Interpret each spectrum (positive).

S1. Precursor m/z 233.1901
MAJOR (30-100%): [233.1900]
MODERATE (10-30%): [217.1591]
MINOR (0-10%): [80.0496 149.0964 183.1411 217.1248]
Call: Composition C16H25O+; not identified further. Eluted at 555 s.
Ranked candidates for C16H24O [M+H]+: COc1cc2c(cc1C)C(C(C)C)CCC2C (0.08); COc1cc(C)cc2c1C(C)CCC2C(C)C (0.05); CC1=CC(=O)C2CC13CC(C(C)C)CCC23C (0.04); not listed (0.83)
Peaks: 149.0964: C10H13O+ (C6H12 lost); 217.1591: C15H21O+ (CH4 lost); 233.1900: precursor

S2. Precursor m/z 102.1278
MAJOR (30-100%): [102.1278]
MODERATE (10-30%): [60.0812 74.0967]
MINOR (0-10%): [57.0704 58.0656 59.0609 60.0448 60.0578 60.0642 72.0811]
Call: Composition C6H16N+; not identified further. Class: Organonitrogen compounds. Eluted at 710 s.
Peaks: 57.0704: C4H9+ (C2H7N lost); 58.0656: C3H8N+ (C3H8 lost); 60.0812: C3H10N+ (C3H6 lost); 72.0811: C4H10N+ (C2H6 lost); 74.0967: C4H12N+ (C2H4 lost); 102.1278: precursor

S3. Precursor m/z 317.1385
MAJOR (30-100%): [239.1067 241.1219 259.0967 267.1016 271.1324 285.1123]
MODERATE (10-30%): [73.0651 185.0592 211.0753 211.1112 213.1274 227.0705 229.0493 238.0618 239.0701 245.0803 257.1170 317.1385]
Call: Composition C18H21O5+; not identified further. Eluted at 523 s.
Peaks: 73.0651: C4H9O+; 185.0592: C12H9O2+ (C6H12O3 lost); 211.0753: C14H11O2+ (C4H10O3 lost); 211.1112: C15H15O+ (C3H6O4 lost); 213.1274: C15H17O+ (C3H4O4 lost); 227.0705: C14H11O3+ (C4H10O2 lost); 229.0493: C13H9O4+ (C5H12O lost); 238.0618: C15H10O3+•; 239.0701: C15H11O3+ (C3H10O2 lost); 239.1067: C16H15O2+ (C2H6O3 lost); 241.1219: C16H17O2+ (C2H4O3 lost); 245.0803: C14H13O4+ (C4H8O lost); 257.1170: C16H17O3+ (C2H4O2 lost); 259.0967: C15H15O4+ (C3H6O lost); 267.1016: C17H15O3+ (CH6O2 lost); 271.1324: C17H19O3+ (CH2O2 lost); 285.1123: C17H17O4+ (CH4O lost); 317.1385: precursor

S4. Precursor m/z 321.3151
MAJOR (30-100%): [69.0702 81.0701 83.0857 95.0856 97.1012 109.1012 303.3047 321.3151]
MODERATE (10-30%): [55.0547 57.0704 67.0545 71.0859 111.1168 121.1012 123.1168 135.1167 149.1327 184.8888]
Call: Composition C22H41O+; not identified further. Class: Fatty Acyls. Eluted at 550 s.
Peaks: 55.0547: C4H7+; 57.0704: C4H9+; 67.0545: C5H7+; 69.0702: C5H9+; 71.0859: C5H11+; 81.0701: C6H9+; 83.0857: C6H11+; 95.0856: C7H11+; 97.1012: C7H13+; 109.1012: C8H13+; 111.1168: C8H15+; 121.1012: C9H13+; 123.1168: C9H15+ (C13H26O lost); 135.1167: C10H15+ (C12H26O lost); 149.1327: C11H17+ (C11H24O lost); 303.3047: C22H39+ (H2O lost); 321.3151: precursor

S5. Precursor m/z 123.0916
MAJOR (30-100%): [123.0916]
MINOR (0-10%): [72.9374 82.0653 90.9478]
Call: Composition C7H11N2+; not identified further. Eluted at 707 s.
Peaks: 82.0653: C5H8N+ (C2H3N lost); 123.0916: precursor

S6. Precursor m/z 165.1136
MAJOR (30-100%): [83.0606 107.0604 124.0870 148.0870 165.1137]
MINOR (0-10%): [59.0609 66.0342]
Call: Composition C8H13N4+; not identified further. Eluted at 709 s.
Peaks: 59.0609: C2H7N2+ (C6H6N2 lost); 66.0342: C4H4N+ (C4H9N3 lost); 83.0606: C4H7N2+ (C4H6N2 lost); 107.0604: C6H7N2+ (C2H6N2 lost); 124.0870: C6H10N3+ (C2H3N lost); 148.0870: C8H10N3+ (NH3 lost); 165.1137: precursor

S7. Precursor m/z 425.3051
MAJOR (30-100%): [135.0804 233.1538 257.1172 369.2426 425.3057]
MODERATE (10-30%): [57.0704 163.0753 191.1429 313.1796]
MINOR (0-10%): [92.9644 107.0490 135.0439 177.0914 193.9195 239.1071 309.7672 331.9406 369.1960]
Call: Composition C28H41O3+; not identified further. May be an in-source fragment. Eluted at 532 s.
Peaks: 57.0704: C4H9+; 107.0490: C7H7O+; 135.0439: C8H7O2+; 135.0804: C9H11O+; 163.0753: C10H11O2+; 191.1429: C13H19O+; 233.1538: C15H21O2+ (C13H20O lost); 257.1172: C16H17O3+ (C12H24 lost); 313.1796: C20H25O3+ (C8H16 lost); 369.2426: C24H33O3+ (C4H8 lost); 425.3057: precursor

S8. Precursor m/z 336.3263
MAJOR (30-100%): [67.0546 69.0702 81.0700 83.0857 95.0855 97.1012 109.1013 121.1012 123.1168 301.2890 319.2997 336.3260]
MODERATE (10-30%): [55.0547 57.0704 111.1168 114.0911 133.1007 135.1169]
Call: C22H42NO+; most likely C22H41NO as [M+H]+. No structure assigned. Eluted at 522 s.
Peaks: 55.0547: C4H7+; 57.0704: C4H9+; 67.0546: C5H7+; 69.0702: C5H9+; 81.0700: C6H9+; 83.0857: C6H11+; 95.0855: C7H11+; 97.1012: C7H13+; 109.1013: C8H13+; 111.1168: C8H15+; 114.0911: C6H12NO+; 121.1012: C9H13+; 123.1168: C9H15+; 133.1007: C10H13+; 135.1169: C10H15+; 301.2890: C22H37+ (H2O + NH3 lost); 319.2997: C22H39O+ (NH3 lost); 336.3260: precursor

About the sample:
Source given for the study: environmental samples
Mass spectrometer: Q Exactive
Method: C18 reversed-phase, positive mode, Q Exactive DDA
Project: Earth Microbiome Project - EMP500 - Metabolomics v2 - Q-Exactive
